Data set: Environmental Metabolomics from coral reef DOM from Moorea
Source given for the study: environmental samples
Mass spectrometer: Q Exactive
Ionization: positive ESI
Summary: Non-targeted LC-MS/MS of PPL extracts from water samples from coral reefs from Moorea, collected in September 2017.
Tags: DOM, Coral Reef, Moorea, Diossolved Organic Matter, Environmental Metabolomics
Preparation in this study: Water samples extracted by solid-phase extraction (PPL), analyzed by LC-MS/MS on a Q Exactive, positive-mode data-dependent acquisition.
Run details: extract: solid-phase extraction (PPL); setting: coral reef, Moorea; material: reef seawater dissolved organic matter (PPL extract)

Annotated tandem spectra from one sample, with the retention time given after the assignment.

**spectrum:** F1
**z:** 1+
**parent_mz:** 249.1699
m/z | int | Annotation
75.0444 | 100 | C3H7O2+
79.0545 | 4 | 
81.0704 | 3 | 
85.0653 | 3 | 
87.0441 | 4 | C4H7O2+
91.0392 | 7 | C3H7O3+
97.0650 | 29 | C6H9O+
99.0806 | 14 | C6H11O+
113.0600 | 15 | C6H9O2+
115.0756 | 67 | C6H11O2+
117.0912 | 33 | C6H13O2+
119.0857 | 3 | 
133.0862 | 51 | C6H13O3+
157.1012 | 3 | 
159.1173 | 3 | 
161.0961 | 4 | 
173.1178 | 11 | C9H17O3+ (C3H8O2 lost)
175.0748 | 3 | 
189.0907 | 5 | 
189.1280 | 4 | 
191.1279 | 8 | C9H19O4+ (C3H6O lost)
203.1062 | 4 | 
$$$$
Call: Composition C12H25O5+; not identified further. (p = 1.00). RT = 265 s

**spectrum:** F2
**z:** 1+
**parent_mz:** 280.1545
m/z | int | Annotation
85.0287 | 100 | C4H5O2+
91.0544 | 7 | C7H7+
95.0857 | 4 | 
120.0116 | 15 | 
144.1020 | 5 | C7H14NO2+
189.1111 | 3 | 
216.1045 | 3 | 
217.1063 | 3 | 
220.0962 | 2 | 
221.0813 | 10 | C12H13O4+ (C3H9N lost)
230.1186 | 2 | 
234.1125 | 3 | 
234.1859 | 5 | 
244.0993 | 5 | 
248.0917 | 6 | 
248.1281 | 6 | C14H18NO3+ (CH4O lost)
262.1097 | 7 | 
262.1445 | 11 | C15H20NO3+ (H2O lost)
280.1556 | 71 | precursor
$$$$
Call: Composition C15H22NO4+; not identified further. (p = 1.00). RT = 222 s

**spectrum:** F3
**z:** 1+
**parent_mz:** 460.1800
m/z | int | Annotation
83.0493 | 7 | C5H7O+
87.0441 | 9 | C4H7O2+
89.0599 | 90 | C4H9O2+
90.0632 | 20 | 
99.0442 | 22 | C5H7O2+
117.0548 | 7 | C5H9O3+
133.0862 | 50 | C6H13O3+
134.0894 | 16 | 
143.0705 | 100 | C7H11O3+
177.1127 | 11 | C8H17O4+
231.1230 | 6 | C11H19O5+
319.1176 | 7 | C17H19O6+
347.1132 | 8 | C18H19O7+
361.1286 | 11 | C19H21O7+ (CH9NO4 lost)
365.1244 | 7 | C18H21O8+ (C2H9NO3 lost)
375.1078 | 7 | C19H19O8+ (CH11NO3 lost)
379.1395 | 12 | C19H23O8+ (CH7NO3 lost)
389.1214 | 7 | 
397.1526 | 7 | 
407.1322 | 14 | 
425.1492 | 13 | 
447.3477 | 10 | 
$$$$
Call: Ion C20H30NO11+, likely [M+NH4]+ of C20H26O11; structure open. (p = 0.90). RT = 243 s

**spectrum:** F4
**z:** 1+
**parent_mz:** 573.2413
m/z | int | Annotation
84.0446 | 33 | C4H6NO+
116.0707 | 6 | C5H10NO2+
122.0602 | 21 | C7H8NO+
144.0658 | 100 | C6H10NO3+
150.0552 | 50 | C8H8NO2+
161.0922 | 9 | C6H13N2O3+
182.0815 | 83 | C9H12NO3+
195.0768 | 6 | C9H11N2O3+
209.0925 | 12 | C10H13N2O3+
210.0764 | 37 | C10H12NO4+
227.1030 | 29 | C10H15N2O4+
255.0979 | 22 | C11H15N2O5+
269.1134 | 37 | C12H17N2O5+
270.0975 | 7 | C12H16NO6+
287.1239 | 8 | C12H19N2O6+
353.1351 | 10 | C16H21N2O7+
370.1620 | 8 | C16H24N3O7+
464.1666 | 6 | C21H26N3O9+
481.1936 | 18 | C21H29N4O9+ (C3H8O3 lost)
496.1938 | 7 | C22H30N3O10+ (C2H7NO2 lost)
513.2198 | 20 | C22H33N4O10+ (C2H4O2 lost)
541.2151 | 12 | C23H33N4O11+ (CH4O lost)
$$$$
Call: Composition C24H37N4O12+; not identified further. (p = 0.91). RT = 242 s

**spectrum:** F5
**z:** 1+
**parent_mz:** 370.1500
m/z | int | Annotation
215.1074 | 29 | C14H15O2+
243.1017 | 32 | C15H15O3+
261.1132 | 25 | C15H17O4+
271.1335 | 27 | 
274.1082 | 24 | C15H16NO4+ (C2H8O4 lost)
289.1075 | 59 | C16H17O5+ (CH7NO3 lost)
289.1434 | 25 | 
292.1176 | 29 | C15H18NO5+ (C2H6O3 lost)
306.1356 | 31 | 
307.1188 | 47 | C16H19O6+ (CH5NO2 lost)
317.1028 | 46 | C17H17O6+ (2 H2O + NH3 lost)
317.1390 | 40 | 
320.1141 | 38 | C16H18NO6+ (CH6O2 lost)
334.1302 | 30 | C17H20NO6+ (2 H2O lost)
335.1140 | 100 | C17H19O7+ (H2O + NH3 lost)
335.1501 | 65 | 
338.1251 | 38 | C16H20NO7+ (CH4O lost)
352.1041 | 24 | 
352.1406 | 57 | C17H22NO7+ (H2O lost)
353.1227 | 92 | C17H21O8+ (NH3 lost)
353.1620 | 28 | 
370.1503 | 64 | precursor
$$$$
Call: Composition C17H24NO8+; not identified further. (p = 0.99). RT = 218 s

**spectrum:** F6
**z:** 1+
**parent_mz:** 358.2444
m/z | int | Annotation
75.0444 | 74 | C3H7O2+
89.0599 | 14 | C4H9O2+
91.0392 | 6 | C3H7O3+
97.0650 | 15 | C6H9O+
99.0806 | 12 | C6H11O+
113.0599 | 11 | C6H9O2+
115.0755 | 31 | C6H11O2+
117.0912 | 25 | C6H13O2+
133.0861 | 100 | C6H13O3+
173.1176 | 22 | C9H17O3+
191.1279 | 34 | C9H19O4+
209.1385 | 7 | C9H21O5+
249.1700 | 14 | C12H25O5+
277.1071 | 13 | 
295.1175 | 11 | 
305.1020 | 11 | 
305.1389 | 6 | 
323.1131 | 21 | 
323.1492 | 8 | 
341.1232 | 14 | 
341.2175 | 49 | C15H33O8+ (NH3 lost)
358.2399 | 23 | 
$$$$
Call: Ion C15H36NO8+, likely [M+NH4]+ of C15H32O8; structure open. (p = 0.98). RT = 223 s

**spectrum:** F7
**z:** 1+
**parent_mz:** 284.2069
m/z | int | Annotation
75.0444 | 44 | C3H7O2+
89.0598 | 8 | C4H9O2+
91.0391 | 4 | C3H7O3+
93.0549 | 9 | C3H9O3+
97.0651 | 5 | C6H9O+
99.0807 | 5 | C6H11O+
102.0551 | 5 | 
115.0756 | 18 | C6H11O2+
117.0912 | 98 | C6H13O2+
129.0550 | 4 | 
133.0862 | 53 | C6H13O3+
143.0706 | 4 | 
151.0967 | 14 | C6H15O4+
173.1177 | 7 | C9H17O3+
175.1332 | 23 | C9H19O3+
191.1284 | 11 | C9H19O4+ (C3H11NO2 lost)
241.0864 | 11 | 
249.1703 | 4 | 
252.1225 | 4 | 
253.0865 | 11 | 
266.1028 | 4 | 
267.1805 | 100 | C12H27O6+ (NH3 lost)
$$$$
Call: Ion C12H30NO6+, likely [M+NH4]+ of C12H26O6; structure open. Class: Glycerolipids. (p = 0.98). RT = 217 s.
Possible structures for C12H26O6 [M+NH4]+ (probability): CC(CO)OCC(C)OCC(C)OCC(O)CO (0.09) | OCCCOCCCOCCCOCC(O)CO (in silico) (0.09) | 3-[2-[2-(2-hydroxypropoxy)propoxy]propoxy]propane-1,2-diol, CC(O)COC(C)COC(C)COCC(O)CO (0.08) | 3-[2,3-bis(3-hydroxypropoxy)propoxy]propan-1-ol, OCCCOCC(COCCCO)OCCCO (0.03) | other (0.71)

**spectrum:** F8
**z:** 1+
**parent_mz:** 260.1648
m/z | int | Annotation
85.0286 | 2 | C4H5O2+
99.0442 | 20 | C5H7O2+
120.0809 | 1 | 
125.0597 | 1 | 
144.0811 | 3 | C10H10N+
146.0966 | 7 | C10H12N+
147.1043 | 1 | 
158.0967 | 1 | 
171.1046 | 1 | 
201.1125 | 2 | 
212.1438 | 2 | C15H18N+ (CH4O2 lost)
214.1594 | 11 | C15H20N+ (CH2O2 lost)
216.1752 | 8 | C15H22N+ (CO2 lost)
242.1543 | 1 | 
260.1645 | 100 | precursor
$$$$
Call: Composition C16H22NO2+; not identified further. (p = 0.99). RT = 261 s

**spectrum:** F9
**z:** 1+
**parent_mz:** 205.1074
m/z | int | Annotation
87.0443 | 100 | C4H7O2+
101.0599 | 100 | C5H9O2+
105.0549 | 6 | C4H9O3+
105.0699 | 3 | 
107.0857 | 2 | 
117.0703 | 2 | 
119.0705 | 50 | C5H11O3+ (C4H6O2 lost)
131.0855 | 5 | 
135.0804 | 2 | 
145.0647 | 3 | 
145.1015 | 6 | 
159.0804 | 3 | 
159.1170 | 6 | 
187.0870 | 4 | 
192.0654 | 3 | 
$$$$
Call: Ion C9H17O5+, likely [M+H]+ of C9H16O5; structure open. (p = 0.98). RT = 268 s

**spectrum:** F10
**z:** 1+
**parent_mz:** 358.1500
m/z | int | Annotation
173.0958 | 18 | C12H13O+
189.0917 | 21 | C12H13O2+
203.1068 | 25 | C13H15O2+
217.0867 | 24 | C13H13O3+
231.1019 | 28 | C14H15O3+
233.1177 | 18 | C14H17O3+
233.1660 | 32 | 
249.1122 | 26 | C14H17O4+
259.0979 | 19 | C15H15O4+ (CH9NO4 lost)
259.1329 | 25 | 
263.0917 | 24 | C14H15O5+ (C2H9NO3 lost)
263.1281 | 20 | C15H19O4+ (CH5NO4 lost)
277.1076 | 49 | C15H17O5+ (CH7NO3 lost)
277.1437 | 24 | 
287.1280 | 21 | 
295.1183 | 48 | C15H19O6+ (CH5NO2 lost)
305.1021 | 43 | C16H17O6+ (2 H2O + NH3 lost)
305.1386 | 46 | 
323.1131 | 100 | C16H19O7+ (H2O + NH3 lost)
323.1497 | 58 | 
341.1236 | 54 | C16H21O8+ (NH3 lost)
341.1605 | 28 | 
$$$$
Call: Ion C16H24NO8+, likely [M+NH4]+ of C16H20O8; structure open. (p = 0.98). RT = 259 s

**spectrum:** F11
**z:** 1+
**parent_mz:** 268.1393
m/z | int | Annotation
117.0548 | 100 | C5H9O3+
126.0221 | 5 | 
127.0755 | 36 | C7H11O2+
233.1388 | 10 | 
251.1126 | 3 | 
$$$$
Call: Ion C10H22NO7+, likely [M+NH4]+ of C10H18O7; structure open. (p = 0.93). RT = 240 s.
Possible structures for C10H18O7 [M+NH4]+ (probability): CC(O)C(=O)OCCOCCOC(=O)C(C)O (0.14) | 3-[2-[2-(2-carboxyethoxy)ethoxy]ethoxy]propanoic acid, O=C(O)CCOCCOCCOCCC(=O)O (0.04) | other (0.82)

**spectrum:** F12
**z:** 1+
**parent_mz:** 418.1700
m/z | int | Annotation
217.0865 | 29 | C13H13O3+
219.1017 | 22 | C13H15O3+
231.1019 | 27 | 
245.0808 | 23 | 
259.0962 | 35 | C15H15O4+
277.1077 | 30 | C15H17O5+
287.0913 | 27 | C16H15O5+
291.0864 | 22 | C15H15O6+
291.1234 | 26 | C16H19O5+
301.1069 | 25 | C17H17O5+
305.1021 | 38 | C16H17O6+
319.1181 | 49 | C17H19O6+ (CH9NO4 lost)
323.1132 | 34 | C16H19O7+ (C2H9NO3 lost)
337.0919 | 28 | C16H17O8+ (C2H11NO2 lost)
337.1282 | 66 | C17H21O7+ (CH7NO3 lost)
347.1127 | 38 | C18H19O7+ (H9NO3 lost)
351.1066 | 25 | 
355.1022 | 23 | C16H19O9+ (C2H9NO lost)
355.1380 | 30 | 
365.1232 | 85 | C18H21O8+ (2 H2O + NH3 lost)
383.1339 | 100 | C18H23O9+ (H2O + NH3 lost)
401.1411 | 21 | 
$$$$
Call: Ion C18H28NO10+, likely [M+NH4]+ of C18H24O10; structure open. (p = 0.94). RT = 227 s

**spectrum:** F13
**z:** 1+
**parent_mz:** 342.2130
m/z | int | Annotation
87.0442 | 33 | C4H7O2+
89.0599 | 24 | C4H9O2+
99.0442 | 100 | C5H7O2+
117.0547 | 13 | C5H9O3+
131.0704 | 19 | C6H11O3+
133.0861 | 14 | C6H13O3+
161.0812 | 5 | C7H13O4+
163.1331 | 3 | 
175.0968 | 4 | C8H15O4+
177.1125 | 3 | 
205.1069 | 4 | 
293.1599 | 3 | 
307.1173 | 3 | 
325.1281 | 3 | 
325.1851 | 10 | 
$$$$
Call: Ion C14H32NO8+, likely [M+NH4]+ of C14H28O8; structure open. (p = 0.99). RT = 251 s.
Possible structures for C14H28O8 [M+NH4]+ (probability): COC(=O)CCOCCOCCOCCOCCOCCO (0.23) | other (0.77)

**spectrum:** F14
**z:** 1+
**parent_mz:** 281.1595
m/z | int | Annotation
85.0287 | 3 | 
87.0443 | 40 | C4H7O2+
89.0599 | 23 | C4H9O2+
96.0810 | 2 | 
99.0443 | 100 | C5H7O2+
101.0600 | 3 | 
117.0548 | 13 | C5H9O3+
122.0602 | 4 | 
124.0760 | 5 | 
131.0705 | 12 | C6H11O3+
133.0862 | 8 | C6H13O3+
161.0814 | 8 | C7H13O4+
190.1228 | 2 | 
208.1339 | 4 | 
236.1287 | 4 | 
249.1285 | 3 | 
253.1549 | 4 | 
263.1387 | 3 | 
264.1233 | 4 | 
$$$$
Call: Ion C12H25O7+, likely [M+H]+ of C12H24O7; structure open. (p = 0.97). RT = 228 s.
Possible structures for C12H24O7 [M+H]+ (probability): COC(=O)CCOCCOCCOCCOCCO (0.30) | COCCOC(=O)CCOCCOCCOCCO (in silico) (0.04) | other (0.66)

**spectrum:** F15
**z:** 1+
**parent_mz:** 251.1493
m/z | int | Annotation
83.0494 | 6 | C5H7O+
89.0599 | 3 | 
101.0599 | 4 | C5H9O2+
117.0548 | 18 | C5H9O3+
127.0756 | 100 | C7H11O2+
205.1704 | 7 | 
233.1387 | 8 | C11H21O5+ (H2O lost)
233.1650 | 30 | 
$$$$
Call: Ion C11H23O6+, likely [M+H]+ of C11H22O6; structure open. (p = 0.97). RT = 240 s.
Possible structures for C11H22O6 [M+H]+ (probability): O=C(CCCCO)OCCOCCOCCO (in silico) (0.11) | other (0.89)

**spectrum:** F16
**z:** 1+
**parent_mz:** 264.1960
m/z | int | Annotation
75.0444 | 2 | C3H7O2+
98.0966 | 3 | C6H12N+
107.0859 | 4 | C8H11+
109.1013 | 3 | C8H13+
121.0651 | 5 | C8H9O+
121.1015 | 10 | C9H13+
123.1170 | 2 | C9H15+
124.1122 | 4 | C8H14N+
133.1015 | 3 | C10H13+
149.0966 | 3 | C10H13O+
151.1119 | 2 | C10H15O+
167.1071 | 3 | C10H15O2+ (C6H11N lost)
204.1017 | 2 | 
218.1181 | 2 | 
220.2067 | 2 | C15H26N+ (CO2 lost)
232.0975 | 3 | 
246.0764 | 2 | 
246.1116 | 4 | 
246.1495 | 2 | 
246.1857 | 1 | C16H24NO+ (H2O lost)
247.1370 | 2 | 
264.1962 | 100 | precursor
$$$$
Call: Composition C16H26NO2+; not identified further. (p = 0.99). RT = 245 s

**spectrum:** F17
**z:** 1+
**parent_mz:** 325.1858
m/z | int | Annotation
87.0443 | 41 | C4H7O2+
89.0599 | 23 | C4H9O2+
99.0442 | 100 | C5H7O2+
117.0547 | 11 | C5H9O3+
119.0857 | 3 | 
131.0705 | 14 | C6H11O3+
133.0861 | 8 | C6H13O3+
173.0965 | 4 | 
187.1122 | 3 | 
201.0912 | 4 | 
215.1066 | 3 | 
219.1008 | 3 | 
233.1166 | 3 | 
243.1012 | 3 | 
247.0947 | 3 | 
261.1135 | 4 | 
279.1248 | 3 | 
289.1094 | 3 | 
293.1128 | 3 | 
307.1221 | 6 | 
308.1141 | 3 | 
308.1509 | 3 | 
$$$$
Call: Ion C14H29O8+, likely [M+H]+ of C14H28O8; structure open. (p = 0.97). RT = 250 s.
Possible structures for C14H28O8 [M+H]+ (probability): COC(=O)CCOCCOCCOCCOCCOCCO (0.14) | other (0.86)

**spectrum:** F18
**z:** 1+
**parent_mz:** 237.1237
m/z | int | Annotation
89.0599 | 9 | 
96.0445 | 4 | C5H6NO+
98.0603 | 6 | C5H8NO+
120.0810 | 10 | C8H10N+
121.1012 | 3 | C9H13+
124.0760 | 3 | C7H10NO+
125.0597 | 4 | C7H9O2+
133.0860 | 7 | 
140.0708 | 5 | C7H10NO2+ (C5H7NO lost)
160.0686 | 3 | 
164.1073 | 48 | C10H14NO+ (C2H3NO2 lost)
166.1229 | 7 | C10H16NO+ (C2HNO2 lost)
177.0895 | 3 | 
177.1040 | 3 | 
180.1021 | 5 | C10H14NO2+ (C2H3NO lost)
181.0497 | 6 | 
192.1022 | 40 | C11H14NO2+ (CH3NO lost)
205.0982 | 4 | C11H13N2O2+ (CH4O lost)
209.1300 | 5 | 
219.1167 | 5 | 
220.0972 | 3 | C12H14NO3+ (NH3 lost)
237.1242 | 100 | precursor
$$$$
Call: Ion C12H17N2O3+, likely [M+H]+ of C12H16N2O3; structure open. (p = 0.78). RT = 224 s.
Possible structures for C12H16N2O3 [M+H]+ (probability): Hexobarbital, CN1C(=O)NC(=O)C(C)(C2=CCCCC2)C1=O (0.06) | Cyclobarbital, CCC1(C2=CCCCC2)C(=O)NC(=O)NC1=O (0.06) | other (0.88)

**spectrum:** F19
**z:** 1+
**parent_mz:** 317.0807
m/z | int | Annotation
81.0702 | 3 | 
93.0702 | 3 | 
97.0649 | 3 | 
112.0218 | 10 | C5H6NS+
119.0858 | 3 | 
123.0805 | 2 | 
135.0805 | 3 | 
140.0167 | 46 | C6H6NOS+
151.0752 | 3 | 
172.0430 | 39 | C7H10NO2S+
197.0385 | 4 | 
200.0379 | 100 | C8H10NO3S+
215.1078 | 2 | 
225.0327 | 5 | C9H9N2O3S+ (C3H8O3 lost)
228.0331 | 23 | C9H10NO4S+ (C3H7NO2 lost)
229.0646 | 2 | 
243.1024 | 2 | 
257.0596 | 42 | C10H13N2O4S+ (C2H4O2 lost)
285.0538 | 9 | C11H13N2O5S+ (CH4O lost)
285.1192 | 3 | 
299.1329 | 2 | 
317.0774 | 3 | precursor
$$$$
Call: Ion C12H17N2O6S+, likely [M+H]+ of C12H16N2O6S; structure open. Class: Carboxylic acids and derivatives. (p = 0.97). RT = 262 s.
Possible structures for C12H16N2O6S [M+H]+ (probability): COC(=O)CNC(=O)C1CSC2(C(=O)OC)CCC(=O)N12 (in silico) (0.11) | other (0.89)

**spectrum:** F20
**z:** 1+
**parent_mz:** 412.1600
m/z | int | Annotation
227.1071 | 26 | C15H15O2+
257.1177 | 23 | C16H17O3+
271.0985 | 23 | 
285.1127 | 30 | C17H17O4+
299.1288 | 22 | C18H19O4+
303.1236 | 28 | C17H19O5+
313.1065 | 28 | 
313.1438 | 34 | 
317.1031 | 28 | C17H17O6+ (C2H9NO3 lost)
331.1184 | 59 | C18H19O6+ (CH7NO3 lost)
331.1549 | 29 | 
334.1311 | 26 | 
341.1397 | 21 | 
349.1299 | 57 | C18H21O7+ (CH5NO2 lost)
359.1130 | 46 | C19H19O7+ (2 H2O + NH3 lost)
359.1506 | 50 | 
377.1240 | 100 | C19H21O8+ (H2O + NH3 lost)
377.1613 | 68 | 
380.1328 | 22 | 
394.1500 | 47 | C19H24NO8+ (H2O lost)
395.1293 | 84 | 
395.1757 | 35 | 
$$$$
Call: Composition C19H26NO9+; not identified further. (p = 0.99). RT = 257 s

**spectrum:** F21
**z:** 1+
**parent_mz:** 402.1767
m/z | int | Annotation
215.1072 | 28 | C14H15O2+
243.1018 | 30 | C15H15O3+
261.1131 | 42 | C15H17O4+
271.0978 | 22 | C16H15O4+
275.0924 | 21 | C15H15O5+
275.1283 | 29 | C16H19O4+
289.1083 | 37 | C16H17O5+
303.1236 | 40 | C17H19O5+ (CH9NO4 lost)
307.1183 | 37 | C16H19O6+ (C2H9NO3 lost)
317.1033 | 21 | C17H17O6+ (CH11NO3 lost)
321.0980 | 23 | C16H17O7+ (C2H11NO2 lost)
321.1346 | 61 | C17H21O6+ (CH7NO3 lost)
325.1292 | 27 | C16H21O7+ (C2H7NO2 lost)
331.1188 | 34 | C18H19O6+ (H9NO3 lost)
335.1134 | 32 | C17H19O7+ (CH9NO2 lost)
339.1084 | 22 | C16H19O8+ (C2H9NO lost)
339.1458 | 41 | 
349.1298 | 69 | C18H21O7+ (2 H2O + NH3 lost)
353.1248 | 28 | C17H21O8+ (CH7NO lost)
367.1020 | 29 | 
367.1403 | 100 | C18H23O8+ (H2O + NH3 lost)
385.1504 | 33 | C18H25O9+ (NH3 lost)
$$$$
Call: Ion C18H28NO9+, likely [M+NH4]+ of C18H24O9; structure open. (p = 1.00). RT = 265 s

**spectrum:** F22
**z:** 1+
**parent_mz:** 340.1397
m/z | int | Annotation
101.0600 | 14 | C5H9O2+
117.0548 | 20 | C5H9O3+
117.0913 | 8 | C6H13O2+
162.0912 | 19 | C10H12NO+
166.1231 | 44 | C10H16NO+
206.0815 | 32 | C11H12NO3+
248.0921 | 83 | C13H14NO4+ (C3H8O3 lost)
262.1087 | 14 | C14H16NO4+ (C2H6O3 lost)
266.1026 | 100 | C13H16NO5+ (C3H6O2 lost)
276.1247 | 13 | 
280.1168 | 17 | 
290.1029 | 12 | C15H16NO5+ (CH6O2 lost)
294.1346 | 10 | C15H20NO5+ (CH2O2 lost)
304.1194 | 8 | C16H18NO5+ (2 H2O lost)
305.1021 | 11 | C16H17O6+ (H2O + NH3 lost)
305.1392 | 15 | 
308.1130 | 35 | C15H18NO6+ (CH4O lost)
322.1302 | 25 | C16H20NO6+ (H2O lost)
322.1663 | 12 | 
323.1143 | 10 | C16H19O7+ (NH3 lost)
323.1523 | 17 | 
340.1409 | 47 | precursor
$$$$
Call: Ion C16H22NO7+, likely [M+H]+ of C16H21NO7; structure open. (p = 0.77). RT = 254 s

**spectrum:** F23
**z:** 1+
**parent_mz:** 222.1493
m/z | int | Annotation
101.0597 | 3 | C5H9O2+
108.0809 | 5 | C7H10N+
148.0755 | 3 | C9H10NO+ (C4H10O lost)
148.1116 | 2 | C10H14N+ (C3H6O2 lost)
150.0916 | 7 | C9H12NO+ (C4H8O lost)
152.0706 | 3 | C8H10NO2+ (C5H10 lost)
162.0549 | 2 | 
162.0911 | 4 | C10H12NO+ (C3H8O lost)
163.0758 | 9 | C10H11O2+ (C3H9N lost)
176.0706 | 2 | 
176.1068 | 7 | C11H14NO+ (C2H6O lost)
176.1438 | 6 | C12H18N+ (CH2O2 lost)
179.1059 | 4 | 
190.0865 | 7 | 
190.1217 | 4 | 
194.1177 | 4 | C11H16NO2+ (C2H4 lost)
194.1538 | 2 | C12H20NO+ (CO lost)
204.0669 | 4 | 
204.1017 | 19 | 
204.1387 | 36 | C13H18NO+ (H2O lost)
208.0972 | 4 | 
222.1490 | 100 | precursor
$$$$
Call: Composition C13H20NO2+; not identified further. (p = 0.99). RT = 217 s

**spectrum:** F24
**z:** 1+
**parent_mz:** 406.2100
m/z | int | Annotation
99.0808 | 3 | 
101.0962 | 2 | 
115.0754 | 4 | 
117.0912 | 40 | C6H13O2+
120.9956 | 21 | C3H5O3S+
139.0062 | 100 | C3H7O4S+
157.0169 | 15 | C3H9O5S+
175.1332 | 9 | C9H19O3+
179.0376 | 5 | C6H11O4S+
195.0327 | 2 | 
197.0481 | 41 | C6H13O5S+
215.0583 | 6 | C6H15O6S+
255.0896 | 10 | 
273.1004 | 5 | C9H21O7S+
307.1202 | 2 | 
313.1321 | 4 | 
353.1281 | 3 | 
388.1504 | 2 | 
389.1844 | 6 | C15H33O9S+ (NH3 lost)
$$$$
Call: Ion C15H36NO9S+, likely [M+NH4]+ of C15H32O9S; structure open. (p = 0.95). RT = 232 s.
Possible structures for C15H32O9S [M+NH4]+ (probability): CC(CO)OCC(C)OCC(C)OCC(C)OCC(O)CS(=O)(=O)O (in silico) (0.06) | CC(O)COC(C)COC(C)COC(C)COCC(O)CS(=O)(=O)O (in silico) (0.04) | other (0.90)
